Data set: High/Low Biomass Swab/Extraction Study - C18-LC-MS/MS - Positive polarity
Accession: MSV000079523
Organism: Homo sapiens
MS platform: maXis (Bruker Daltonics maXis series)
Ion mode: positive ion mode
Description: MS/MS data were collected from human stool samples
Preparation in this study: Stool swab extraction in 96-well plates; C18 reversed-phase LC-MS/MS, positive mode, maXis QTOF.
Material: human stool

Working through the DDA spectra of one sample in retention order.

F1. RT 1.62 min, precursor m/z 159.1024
81.070; 91 <C6H9+ (loss of C2H6O3)> | 90.022; 109 | 96.084; 72 | 97.064; 210 <C6H9O+ (loss of C2H6O2)> | 99.028; 88 | 99.079; 89 <C6H11O+ (loss of C2H4O2)> | 105.981; 80 | 113.097; 241 <C7H13O+ (loss of CH2O2)> | 115.110; 86 | 115.978; 86 | 117.038; 103 | 118.042; 97 | 118.062; 134 | 123.080; 169 <C8H11O+ (loss of 2 H2O)> | 125.096; 91 | 129.043; 84 | 129.095; 154 | 132.084; 134 | 136.062; 130 | 139.058; 103 | 141.061; 95 | 141.091; 1000 <C8H13O2+ (loss of H2O)> | 141.972; 84 | 142.098; 84 | 143.109; 84 | 145.934; 89 | 146.037; 105 | 147.060; 113
Composition C8H15O3+; not identified further.

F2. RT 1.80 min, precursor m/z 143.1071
81.075; 74 | 83.024; 88 | 83.082; 154 | 84.961; 55 | 85.063; 66 | 97.061; 43 | 97.101; 199 <C7H13+ (loss of CH2O2)> | 98.068; 42 | 98.104; 72 | 107.086; 178 <C8H11+ (loss of 2 H2O)> | 121.038; 59 | 123.021; 79 | 125.095; 659 <C8H13O+ (loss of H2O)> | 125.987; 84 | 126.043; 61 | 126.063; 48 | 126.099; 149 | 127.061; 58 | 130.999; 46 | 131.051; 49 | 131.831; 56 | 132.989; 72 | 133.039; 58 | 135.092; 62 | 139.984; 81 | 141.028; 68 | 141.052; 62 | 143.108; 1000 <C8H15O2+ (precursor)>
Composition C8H15O2+; not identified further.
Ranked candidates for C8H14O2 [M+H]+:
  0.10 4,6-dimethyloxepan-2-one, CC1COC(=O)CC(C)C1
  0.09 CCCC1CCCC(=O)O1
  0.81 not listed

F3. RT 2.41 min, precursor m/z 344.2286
87.046; 36 | 89.060; 160 <C4H9O2+> | 105.033; 48 <C7H5O+> | 132.100; 60 | 133.086; 342 <C6H13O3+> | 134.090; 32 | 163.077; 75 <C10H11O2+ (loss of C4H23NO6)> | 164.075; 29 | 177.069; 61 | 177.111; 138 | 178.115; 29 | 181.051; 35 | 185.081; 152 <C9H13O4+ (loss of C5H21NO4)> | 186.124; 29 | 187.106; 42 | 212.091; 29 | 214.119; 79 | 221.138; 50 | 239.145; 50 | 246.144; 73 | 283.172; 26 | 287.085; 65 | 327.203; 1000 <C14H31O8+ (loss of NH3)> | 327.747; 29 | 328.203; 231 | 329.204; 29 | 335.658; 29 | 344.228; 157 <C14H34NO8+ (precursor)>
C14H30O8, seen as [M+NH4]+; assigned to heptaethylene glycol, OCCOCCOCCOCCOCCOCCOCCO. Likely class: Organooxygen compounds.
Ranked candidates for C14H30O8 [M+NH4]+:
  0.92 heptaethylene glycol, OCCOCCOCCOCCOCCOCCOCCO
  0.08 not listed

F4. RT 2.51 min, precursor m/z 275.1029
109.918; 56 | 110.114; 54 | 116.072; 58 <C5H10NO2+ (loss of C9H5NO2)> | 118.066; 58 <C8H8N+ (loss of C6H7NO4)> | 120.082; 69 <C8H10N+ (loss of C6H5NO4)> | 125.095; 61 | 159.092; 546 <C10H11N2+ (loss of C4H4O4)> | 160.095; 130 | 168.083; 71 | 183.091; 66 <C12H11N2+ (loss of C2H4O4)> | 184.077; 449 <C12H10NO+ (loss of C2H5NO3)> | 184.122; 58 | 185.076; 92 | 185.105; 79 | 202.085; 1000 <C12H12NO2+ (loss of C2H3NO2)> | 203.089; 69 | 206.902; 62 | 212.071; 81 <C13H10NO2+ (loss of CH5NO2)> | 228.163; 60 | 229.098; 100 <C13H13N2O2+ (loss of CH2O2)> | 231.114; 134 <C13H15N2O2+ (loss of CO2)> | 239.126; 65 | 239.159; 66 | 241.145; 85 | 258.075; 177 <C14H12NO4+ (loss of NH3)> | 258.122; 109 | 262.057; 81 | 275.101; 418 <C14H15N2O4+ (precursor)>
Ion C14H15N2O4+; neutral C14H14N2O4, RDBE 9; structure open.

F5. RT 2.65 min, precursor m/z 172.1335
81.068; 36 | 84.915; 43 | 85.902; 47 | 87.054; 36 | 93.887; 35 | 95.086; 41 <C7H11+ (loss of C2H7NO2)> | 97.992; 34 | 109.101; 204 <C8H13+ (loss of CH5NO2)> | 109.122; 40 | 113.060; 92 <C6H9O2+ (loss of C3H9N)> | 125.098; 64 <C8H13O+ (loss of CH5NO)> | 126.128; 70 <C8H16N+ (loss of CH2O2)> | 131.049; 50 | 132.091; 47 | 135.081; 42 | 136.114; 43 <C9H14N+ (loss of 2 H2O)> | 145.059; 49 | 148.952; 44 | 150.011; 66 | 151.075; 36 | 154.123; 587 <C9H16NO+ (loss of H2O)> | 155.105; 46 | 155.128; 34 | 159.014; 38 | 160.063; 35 | 168.038; 46 | 169.951; 38 | 172.133; 1000 <C9H18NO2+ (precursor)>
Composition C9H18NO2+; not identified further. Possibly formed in the source.

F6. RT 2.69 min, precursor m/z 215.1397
95.086; 12 | 109.102; 50 <C8H13+ (loss of C2H6N2O3)> | 111.082; 12 | 119.087; 22 | 126.126; 14 | 136.114; 15 | 137.096; 123 <C9H13O+ (loss of CH6N2O2)> | 138.098; 19 | 154.123; 633 <C9H16NO+ (loss of CH3NO2)> | 155.126; 65 | 172.134; 1000 <C9H18NO2+ (loss of HNCO)> | 173.137; 84 | 174.143; 12 | 180.099; 19 | 197.129; 253 <C10H17N2O2+ (loss of H2O)> | 198.132; 40 | 215.139; 196 <C10H19N2O3+ (precursor)>
Composition C10H19N2O3+; not identified further.

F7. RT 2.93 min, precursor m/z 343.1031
97.028; 60 <C5H5O2+> | 105.037; 44 | 110.038; 29 | 127.037; 37 | 140.045; 30 | 145.048; 29 | 153.055; 42 <C8H9O3+ (loss of C7H10O6)> | 155.070; 54 <C8H11O3+ (loss of C7H8O6)> | 163.075; 119 <C10H11O2+ (loss of C5H8O7)> | 164.077; 47 | 181.051; 1000 <C9H9O4+ (loss of C6H10O5)> | 182.054; 84 | 183.057; 25 | 199.062; 51 <C9H11O5+ (loss of C6H8O4)> | 199.147; 23 | 213.159; 35 | 228.076; 24 | 234.093; 35 | 257.071; 26 | 257.108; 23 | 273.154; 27 | 284.153; 25 | 297.174; 36 | 314.144; 23 | 325.091; 109 <C15H17O8+ (loss of H2O)> | 325.168; 36 | 327.205; 29 | 343.100; 55 <C15H19O9+ (precursor)>
Composition C15H19O9+; not identified further.

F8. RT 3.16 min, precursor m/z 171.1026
76.104; 15 | 78.970; 17 | 79.053; 29 | 81.072; 22 | 83.052; 15 | 83.085; 185 <C6H11+ (loss of C3H4O3)> | 85.029; 11 | 87.047; 16 | 93.070; 21 | 95.052; 11 | 97.101; 533 <C7H13+ (loss of C2H2O3)> | 98.106; 43 | 101.058; 13 | 107.086; 142 <C8H11+ (loss of CH2O2 + H2O)> | 109.102; 12 | 111.081; 41 <C7H11O+ (loss of C2H4O2)> | 114.848; 13 | 123.123; 17 | 125.097; 1000 <C8H13O+ (loss of CH2O2)> | 126.100; 80 | 135.080; 65 <C9H11O+ (loss of 2 H2O)> | 136.083; 30 | 143.106; 47 <C8H15O2+ (loss of CO)> | 153.091; 96 <C9H13O2+ (loss of H2O)> | 153.130; 14 | 155.072; 14 | 157.915; 12 | 171.102; 210 <C9H15O3+ (precursor)>
Composition C9H15O3+; not identified further.

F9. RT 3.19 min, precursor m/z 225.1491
99.043; 80 <C5H7O2+ (loss of C8H14O)> | 106.065; 67 | 107.084; 61 <C8H11+ (loss of C5H10O3)> | 109.103; 101 <C8H13+ (loss of C5H8O3)> | 110.071; 66 | 111.083; 68 | 121.101; 75 <C9H13+ (loss of C4H8O3)> | 123.082; 87 <C8H11O+ (loss of C5H10O2)> | 125.056; 90 | 125.100; 66 | 133.099; 79 | 135.076; 104 | 137.096; 197 <C9H13O+ (loss of C4H8O2)> | 147.118; 205 <C11H15+ (loss of C2H6O3)> | 149.096; 447 <C10H13O+ (loss of C3H8O2)> | 161.132; 77 <C12H17+ (loss of CH2O2 + H2O)> | 163.157; 68 | 173.136; 67 | 189.128; 111 <C13H17O+ (loss of 2 H2O)> | 191.145; 81 | 192.122; 59 | 198.832; 58 | 207.138; 1000 <C13H19O2+ (loss of H2O)> | 208.141; 200 | 209.128; 70 | 209.154; 135 | 215.090; 92 | 225.150; 953 <C13H21O3+ (precursor)>
Likely formula C13H20O3 ([M+H]+, ion C13H21O3+).

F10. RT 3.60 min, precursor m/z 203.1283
81.068; 35 | 93.071; 43 <C7H9+ (loss of C3H10O4)> | 95.087; 36 | 97.064; 19 <C6H9O+ (loss of C4H10O3)> | 97.102; 30 <C7H13+ (loss of C3H6O4)> | 107.088; 17 | 111.116; 27 <C8H15+ (loss of C2H4O4)> | 114.157; 20 | 115.091; 19 | 121.101; 99 <C9H13+ (loss of CH6O4)> | 130.087; 17 | 139.111; 179 <C9H15O+ (loss of CH2O2 + H2O)> | 149.096; 60 <C10H13O+ (loss of 3 H2O)> | 150.099; 27 | 152.064; 22 | 157.124; 23 | 158.124; 17 | 159.059; 18 | 167.108; 46 <C10H15O2+ (loss of 2 H2O)> | 169.127; 21 | 179.059; 18 | 185.117; 225 <C10H17O3+ (loss of H2O)> | 187.133; 49 | 190.089; 19 | 193.083; 18 | 193.105; 20 | 200.068; 19 | 203.129; 1000 <C10H19O4+ (precursor)>
Likely formula C10H18O4 ([M+H]+, ion C10H19O4+). Likely class: Fatty Acyls.
Ranked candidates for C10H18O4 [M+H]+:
  0.48 Sebacic acid, O=C(O)CCCCCCCCC(=O)O
  0.52 not listed

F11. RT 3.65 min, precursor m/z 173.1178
85.029; 57 <C4H5O2+ (loss of C5H12O)> | 85.064; 95 <C5H9O+ (loss of C4H8O2)> | 90.028; 64 | 91.053; 80 <C7H7+ (loss of C2H10O3)> | 93.069; 116 <C7H9+ (loss of C2H8O3)> | 95.050; 60 <C6H7O+ (loss of C3H10O2)> | 95.086; 1000 <C7H11+ (loss of C2H6O3)> | 99.048; 53 | 106.035; 65 | 109.101; 227 <C8H13+ (loss of CH2O2 + H2O)> | 110.105; 65 | 113.061; 183 <C6H9O2+ (loss of C3H8O)> | 113.097; 938 <C7H13O+ (loss of C2H4O2)> | 115.087; 53 | 116.049; 59 | 119.085; 174 <C9H11+ (loss of 3 H2O)> | 120.093; 61 | 128.015; 77 | 131.054; 52 | 137.097; 242 <C9H13O+ (loss of 2 H2O)> | 137.127; 88 | 138.100; 90 | 138.120; 65 | 140.061; 56 | 142.065; 99 | 155.106; 414 <C9H15O2+ (loss of H2O)> | 156.109; 187 | 173.118; 374 <C9H17O3+ (precursor)>
Composition C9H17O3+; not identified further.

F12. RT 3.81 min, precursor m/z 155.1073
85.028; 68 <C4H5O2+ (loss of C5H10)> | 85.064; 26 <C5H9O+ (loss of C4H6O)> | 87.916; 22 | 93.070; 42 <C7H9+ (loss of C2H6O2)> | 95.086; 213 <C7H11+ (loss of C2H4O2)> | 96.090; 47 | 97.985; 20 | 99.048; 19 | 99.080; 74 <C6H11O+ (loss of C3H4O)> | 100.047; 20 | 101.059; 41 <C5H9O2+ (loss of C4H6)> | 105.035; 25 | 109.102; 193 <C8H13+ (loss of CH2O2)> | 110.106; 24 | 112.964; 29 | 113.061; 41 <C6H9O2+ (loss of C3H6)> | 114.062; 18 | 119.087; 61 | 120.085; 24 | 127.112; 38 <C8H15O+ (loss of CO)> | 129.966; 20 | 137.097; 230 <C9H13O+ (loss of H2O)> | 137.129; 19 | 142.055; 20 | 143.080; 18 | 145.062; 21 | 146.978; 23 | 155.107; 1000 <C9H15O2+ (precursor)>
Composition C9H15O2+; not identified further.

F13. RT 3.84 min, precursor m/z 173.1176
85.027; 41 | 86.038; 37 | 95.085; 173 <C7H11+ (loss of C2H6O3)> | 96.090; 33 | 97.935; 38 | 99.079; 34 | 101.061; 46 <C5H9O2+ (loss of C4H8O)> | 109.065; 44 <C7H9O+ (loss of C2H8O2)> | 109.101; 266 <C8H13+ (loss of CH2O2 + H2O)> | 114.095; 30 | 118.999; 37 | 119.056; 38 | 119.083; 113 | 127.112; 41 <C8H15O+ (loss of CH2O2)> | 128.973; 30 | 132.003; 34 | 133.967; 31 | 137.096; 144 <C9H13O+ (loss of 2 H2O)> | 138.097; 43 | 147.120; 30 | 149.073; 34 | 150.987; 30 | 152.071; 40 | 155.107; 1000 <C9H15O2+ (loss of H2O)> | 156.111; 147 | 160.056; 36 | 171.075; 45 | 173.114; 103
Likely formula C9H16O3 ([M+H]+, ion C9H17O3+).
Ranked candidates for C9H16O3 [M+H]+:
  0.20 4-oxononanoic acid, CCCCCC(=O)CCC(=O)O
  0.06 6-(2-hydroxybutyl)oxan-2-one, CCC(O)CC1CCCC(=O)O1
  0.74 not listed

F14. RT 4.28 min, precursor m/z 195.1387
81.070; 109 <C6H9+ (loss of C6H10O2)> | 83.085; 164 <C6H11+ (loss of C6H8O2)> | 85.063; 83 <C5H9O+ (loss of C7H10O)> | 93.070; 224 <C7H9+ (loss of C5H10O2)> | 95.051; 79 | 95.086; 210 <C7H11+ (loss of C5H8O2)> | 107.086; 234 <C8H11+ (loss of C4H8O2)> | 120.053; 82 | 121.055; 78 | 121.101; 120 <C9H13+ (loss of C3H6O2)> | 123.116; 147 <C9H15+ (loss of C3H4O2)> | 125.094; 74 | 131.084; 192 | 133.102; 381 <C10H13+ (loss of C2H6O2)> | 135.088; 85 | 135.119; 146 | 148.084; 72 | 149.099; 74 | 149.133; 431 <C11H17+ (loss of CH2O2)> | 150.139; 71 | 159.117; 392 <C12H15+ (loss of 2 H2O)> | 167.141; 93 | 174.105; 68 | 177.128; 331 <C12H17O+ (loss of H2O)> | 177.230; 72 | 182.112; 68 | 185.101; 69 | 195.138; 1000 <C12H19O2+ (precursor)>
Composition C12H19O2+; not identified further.

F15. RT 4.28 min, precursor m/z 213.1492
81.069; 127 <C6H9+ (loss of C6H12O3)> | 82.113; 69 | 85.028; 92 <C4H5O2+ (loss of C8H16O)> | 91.053; 67 <C7H7+ (loss of C5H14O3)> | 93.071; 267 <C7H9+ (loss of C5H12O3)> | 95.086; 98 <C7H11+ (loss of C5H10O3)> | 97.068; 118 | 105.068; 69 | 111.079; 75 <C7H11O+ (loss of C5H10O2)> | 117.071; 150 <C9H9+ (loss of C3H12O3)> | 121.065; 79 | 127.075; 91 <C7H11O2+ (loss of C5H10O)> | 131.089; 67 | 133.102; 186 <C10H13+ (loss of C2H8O3)> | 135.118; 213 <C10H15+ (loss of C2H6O3)> | 149.133; 422 <C11H17+ (loss of CH2O2 + H2O)> | 150.136; 155 | 159.118; 178 <C12H15+ (loss of 3 H2O)> | 167.143; 134 <C11H19O+ (loss of CH2O2)> | 175.074; 80 | 177.127; 333 <C12H17O+ (loss of 2 H2O)> | 178.132; 82 | 181.049; 82 | 194.109; 74 | 195.139; 1000 <C12H19O2+ (loss of H2O)> | 196.092; 91 | 196.142; 62 | 213.149; 303 <C12H21O3+ (precursor)>
Composition C12H21O3+; not identified further.

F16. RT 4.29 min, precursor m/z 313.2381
95.086; 203 <C7H11+> | 97.099; 156 | 105.070; 115 <C8H9+> | 107.085; 131 <C8H11+> | 109.102; 200 <C8H13+> | 119.084; 114 <C9H11+ (loss of C9H22O4)> | 121.101; 106 <C9H13+ (loss of C9H20O4)> | 123.118; 181 <C9H15+ (loss of C9H18O4)> | 125.096; 107 <C8H13O+ (loss of C10H20O3)> | 133.100; 119 <C10H13+ (loss of C8H20O4)> | 137.132; 121 <C10H17+ (loss of C8H16O4)> | 139.115; 114 | 149.060; 247 <C9H9O2+ (loss of C9H24O2)> | 149.135; 176 | 153.127; 114 <C10H17O+ (loss of C8H16O3)> | 155.107; 418 <C9H15O2+ (loss of C9H18O2)> | 165.127; 245 <C11H17O+ (loss of C7H16O3)> | 167.143; 104 <C11H19O+ (loss of C7H14O3)> | 173.117; 337 <C9H17O3+ (loss of C9H16O)> | 175.113; 123 | 189.110; 195 | 195.139; 186 <C12H19O2+ (loss of C6H14O2)> | 212.202; 206 | 277.216; 921 <C18H29O2+ (loss of 2 H2O)> | 278.218; 284 | 295.131; 197 | 295.229; 1000 <C18H31O3+ (loss of H2O)> | 296.231; 218
Composition C18H33O4+; not identified further.

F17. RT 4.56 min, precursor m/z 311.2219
99.081; 197 <C6H11O+> | 100.021; 406 | 118.032; 284 | 119.086; 124 <C9H11+ (loss of C9H20O4)> | 123.116; 247 <C9H15+ (loss of C9H16O4)> | 135.080; 125 <C9H11O+ (loss of C9H20O3)> | 139.110; 148 | 141.090; 154 <C8H13O2+ (loss of C10H18O2)> | 147.116; 128 <C11H15+ (loss of C7H16O4)> | 151.109; 167 | 153.090; 199 <C9H13O2+ (loss of C9H18O2)> | 155.107; 184 <C9H15O2+ (loss of C9H16O2)> | 166.956; 477 | 171.097; 117 | 175.112; 122 | 198.002; 125 | 223.133; 240 <C13H19O3+ (loss of C5H12O)> | 231.211; 141 <C17H27+ (loss of CH4O4)> | 271.134; 185 | 275.202; 588 <C18H27O2+ (loss of 2 H2O)> | 276.202; 116 | 277.214; 121 | 291.195; 130 | 293.212; 1000 <C18H29O3+ (loss of H2O)> | 294.214; 150 | 295.226; 384 | 309.204; 136 | 311.222; 393 <C18H31O4+ (precursor)>
Composition C18H31O4+; not identified further.

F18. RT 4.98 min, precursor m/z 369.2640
91.053; 281 <C7H7+> | 95.085; 231 <C7H11+> | 105.068; 328 | 109.099; 417 | 133.102; 289 <C10H13+> | 139.075; 364 <C8H11O2+> | 139.113; 447 <C9H15O+> | 151.110; 233 | 171.112; 267 | 179.105; 236 <C11H15O2+ (loss of C10H22O3)> | 181.126; 200 | 189.113; 200 <C9H17O4+ (loss of C12H20O)> | 229.143; 447 <C12H21O4+ (loss of C9H16O)> | 230.145; 267 | 234.198; 264 | 245.142; 219 | 259.206; 231 <C18H27O+ (loss of C3H10O4)> | 262.228; 206 | 269.166; 319 | 277.217; 611 <C18H29O2+ (loss of C3H8O3)> | 349.197; 233 | 351.255; 1000 <C21H35O4+ (loss of H2O)> | 352.261; 203 | 353.238; 344 | 353.269; 272 | 367.172; 292 | 367.243; 239 | 369.264; 525 <C21H37O5+ (precursor)>
Composition C21H37O5+; not identified further.

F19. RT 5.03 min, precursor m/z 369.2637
91.053; 76 <C7H7+> | 95.050; 72 <C6H7O+> | 95.085; 85 <C7H11+> | 109.101; 142 <C8H13+> | 123.118; 118 <C9H15+> | 135.022; 132 | 135.115; 75 | 149.132; 76 <C11H17+> | 155.105; 136 <C9H15O2+> | 173.118; 150 <C9H17O3+ (loss of C12H20O2)> | 181.123; 111 <C11H17O2+ (loss of C10H20O3)> | 189.115; 81 | 193.162; 83 | 227.132; 127 | 229.144; 1000 <C12H21O4+ (loss of C9H16O)> | 230.146; 162 | 237.147; 65 <C14H21O3+ (loss of C7H16O2)> | 245.138; 82 <C12H21O5+ (loss of C9H16)> | 277.216; 355 <C18H29O2+ (loss of C3H8O3)> | 278.220; 83 | 285.201; 64 | 317.220; 74 | 325.179; 64 | 326.177; 86 | 351.253; 274 <C21H35O4+ (loss of H2O)> | 352.235; 79 | 352.267; 76 | 369.260; 223 <C21H37O5+ (precursor)>
Best ion formula, uncertain: C21H37O5+.

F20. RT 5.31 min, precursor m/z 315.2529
95.087; 320 <C7H11+> | 99.079; 322 <C6H11O+> | 105.033; 128 <C7H5O+> | 105.067; 140 | 109.101; 241 <C8H13+> | 111.081; 136 <C7H11O+> | 113.096; 265 <C7H13O+> | 133.102; 293 <C10H13+ (loss of C8H22O4)> | 145.095; 156 | 147.116; 167 <C11H15+ (loss of C7H20O4)> | 149.059; 574 | 149.134; 202 <C11H17+ (loss of C7H18O4)> | 150.064; 182 | 163.111; 162 <C11H15O+ (loss of C7H20O3)> | 163.147; 148 <C12H19+ (loss of C6H16O4)> | 167.143; 140 <C11H19O+ (loss of C7H16O3)> | 187.138; 128 | 209.151; 134 | 243.215; 150 | 277.216; 246 | 278.220; 166 | 279.232; 1000 <C18H31O2+ (loss of 2 H2O)> | 280.234; 305 | 280.264; 392 | 295.228; 565 | 296.232; 142 | 297.241; 338 <C18H33O3+ (loss of H2O)> | 298.272; 179
Likely formula C18H34O4 ([M+H]+, ion C18H35O4+).

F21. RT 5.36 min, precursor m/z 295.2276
81.070; 78 <C6H9+> | 93.071; 87 <C7H9+> | 95.085; 78 <C7H11+> | 97.064; 47 <C6H9O+ (loss of C12H22O2)> | 97.101; 107 <C7H13+ (loss of C11H18O3)> | 105.070; 52 <C8H9+ (loss of C10H22O3)> | 107.086; 76 <C8H11+ (loss of C10H20O3)> | 109.101; 101 <C8H13+ (loss of C10H18O3)> | 119.084; 55 | 121.101; 100 <C9H13+ (loss of C9H18O3)> | 123.118; 52 <C9H15+ (loss of C9H16O3)> | 125.096; 176 <C8H13O+ (loss of C10H18O2)> | 133.102; 71 <C10H13+ (loss of C8H18O3)> | 135.116; 113 <C10H15+ (loss of C8H16O3)> | 139.109; 106 | 147.115; 51 | 149.134; 56 <C11H17+ (loss of C7H14O3)> | 151.111; 81 <C10H15O+ (loss of C8H16O2)> | 155.108; 55 <C9H15O2+ (loss of C9H16O)> | 165.130; 73 | 171.100; 120 <C9H15O3+ (loss of C9H16)> | 189.112; 166 | 231.210; 50 <C17H27+ (loss of CH2O2 + H2O)> | 259.205; 148 <C18H27O+ (loss of 2 H2O)> | 277.218; 1000 <C18H29O2+ (loss of H2O)> | 278.219; 116 | 279.231; 155 | 295.228; 406 <C18H31O3+ (precursor)>
Composition C18H31O3+; not identified further. Co-elutes with F20, which gives this ion as a fragment: possibly formed in the source.

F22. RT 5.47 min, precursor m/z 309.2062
85.066; 153 <C5H9O+> | 95.085; 128 <C7H11+> | 99.079; 238 <C6H11O+> | 99.115; 122 | 109.100; 114 | 133.102; 133 <C10H13+ (loss of C8H16O4)> | 149.098; 118 | 161.133; 131 <C12H17+ (loss of C6H12O4)> | 165.092; 90 <C10H13O2+ (loss of C8H16O2)> | 166.098; 91 | 167.107; 128 <C10H15O2+ (loss of C8H14O2)> | 177.091; 182 <C11H13O2+ (loss of C7H16O2)> | 177.124; 126 | 193.125; 204 | 208.146; 165 | 215.183; 101 | 223.129; 93 | 246.193; 121 | 247.211; 116 | 263.197; 109 | 265.217; 88 <C17H29O2+ (loss of CO2)> | 273.183; 161 <C18H25O2+ (loss of 2 H2O)> | 275.205; 154 | 291.195; 1000 <C18H27O3+ (loss of H2O)> | 292.200; 204 | 292.261; 106 | 293.210; 471 | 309.206; 215 <C18H29O4+ (precursor)>
Composition C18H29O4+; not identified further.
